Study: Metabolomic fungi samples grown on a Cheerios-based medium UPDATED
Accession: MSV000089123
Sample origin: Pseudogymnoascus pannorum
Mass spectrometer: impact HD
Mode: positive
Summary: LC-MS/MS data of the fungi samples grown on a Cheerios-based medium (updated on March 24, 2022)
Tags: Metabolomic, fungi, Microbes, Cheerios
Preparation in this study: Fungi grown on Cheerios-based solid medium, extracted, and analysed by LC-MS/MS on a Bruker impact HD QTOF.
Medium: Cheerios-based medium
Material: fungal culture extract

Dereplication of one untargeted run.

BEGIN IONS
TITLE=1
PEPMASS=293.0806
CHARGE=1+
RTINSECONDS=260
105.0332 49 C7H5O+ loss of C11H8O3
106.0368 4
115.0533 5 C9H7+ loss of C9H6O4
141.0339 4
169.0278 21
215.0340 55 C12H7O4+ loss of C6H6
216.0363 6
275.0705 100 C18H11O3+ loss of H2O
276.0733 16
293.0811 4 precursor
END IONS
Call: Ion formula C18H13O4+; adduct and structure open.

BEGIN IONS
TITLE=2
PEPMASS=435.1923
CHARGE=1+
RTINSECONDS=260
103.0532 5 C8H7+
131.0486 18 C9H7O+
146.0597 18 C9H8NO+
148.0382 4
149.0466 11 C8H7NO2+•
150.0543 30 C8H8NO2+
162.0544 100 C9H8NO2+
163.0584 10
173.0707 31 C10H9N2O+
174.0542 15 C10H8NO2+
189.0663 4
191.0817 30 C10H11N2O2+
192.0850 4
216.1027 6
217.0620 4
219.0754 3
242.1187 10
259.1424 5 C15H19N2O2+ loss of C10H8O3
321.1249 5 C24H17O+ loss of CH10N2O4
349.1192 67
350.1225 16
351.1305 3
367.1292 7 C20H19N2O5+ loss of C5H8
379.1276 5 C21H19N2O5+ loss of C4H8
435.1975 3
END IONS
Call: Ion formula C25H27N2O5+; adduct and structure open. Class: Carboxylic acids and derivatives.

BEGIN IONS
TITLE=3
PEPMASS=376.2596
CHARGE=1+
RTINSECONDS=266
125.0701 2 C6H9N2O+
126.0542 2 C6H8NO2+
191.1180 1
208.1444 5 C11H18N3O+ loss of C10H16O2
209.1281 17 C11H17N2O2+ loss of C10H17NO
210.1289 3
218.1285 7 C12H16N3O+ loss of C9H18O2
219.1147 2
274.1904 1 C16H24N3O+ loss of C5H10O2
275.1754 10 C16H23N2O2+ loss of C5H11NO
276.1786 2
292.2018 28 C16H26N3O2+ loss of C5H8O
293.1869 16 C19H23N3+•
294.1908 2
302.1859 30 C17H24N3O2+ loss of C4H10O
303.1901 5
343.2252 1
358.2484 3 C21H32N3O2+ loss of H2O
376.2597 100 precursor
END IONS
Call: Ion formula C21H34N3O3+; adduct and structure open. Class: Benzene and substituted derivatives.

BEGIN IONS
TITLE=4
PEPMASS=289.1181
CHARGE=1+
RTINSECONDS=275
93.0568 3
110.0596 6 C6H8NO+ loss of C9H9NO3
122.0596 4 C7H8NO+ loss of C8H9NO3
124.0749 9 C7H10NO+ loss of C8H7NO3
136.0387 4
138.0544 89 C7H8NO2+ loss of C8H9NO2
139.0600 12
152.0705 5 C8H10NO2+ loss of C7H7NO2
153.0777 100 C8H11NO2+•
154.0838 20
END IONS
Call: Likely formula C15H16N2O4 ([M+H]+, ion C15H17N2O4+).

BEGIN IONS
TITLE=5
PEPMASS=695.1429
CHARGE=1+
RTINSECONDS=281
109.0281 8 C6H5O2+
151.0385 100 C8H7O3+
152.0411 8
180.9946 7 C8H5O3S+
183.0648 7 C9H11O4+
209.0443 47 C10H9O5+
219.0288 7 C11H7O5+
263.0371 9 C13H11O4S+
289.0165 10
300.0628 8
301.0706 34 C16H13O6+
302.0747 7
303.0324 24
304.0375 9
317.0653 26 C16H13O7+
331.0269 62
332.0318 13
357.0073 7 C13H9O12+
389.0329 9
424.9966 6
479.0442 14 C20H15O14+
481.0586 15
507.0383 41 C25H15O10S+ loss of C9H16O4
508.0409 11
513.0859 12
539.0656 22
631.0911 25 C32H23O12S+ loss of C2H8O2
632.0954 9
END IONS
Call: Likely formula C34H30O14S ([M+H]+, ion C34H31O14S+).
Chance of each structure for C34H30O14S [M+H]+: Polluxochrin, COC(=O)c1c(Sc2c(O)cc(OC)c(C(=O)c3c(O)cc(C)cc3O)c2C(=O)OC)c(O)cc(OC)c1C(=O)c1c(O)cc(C)cc1O (0.30); COC(=O)c1c(Sc2c(O)cc(OC)c(C(=O)c3c(O)cc(C)cc3O)c2C(=O)OC)c(OC)cc(O)c1C(=O)c1c(O)cc(C)cc1O (in silico) (0.03); something else (0.67)
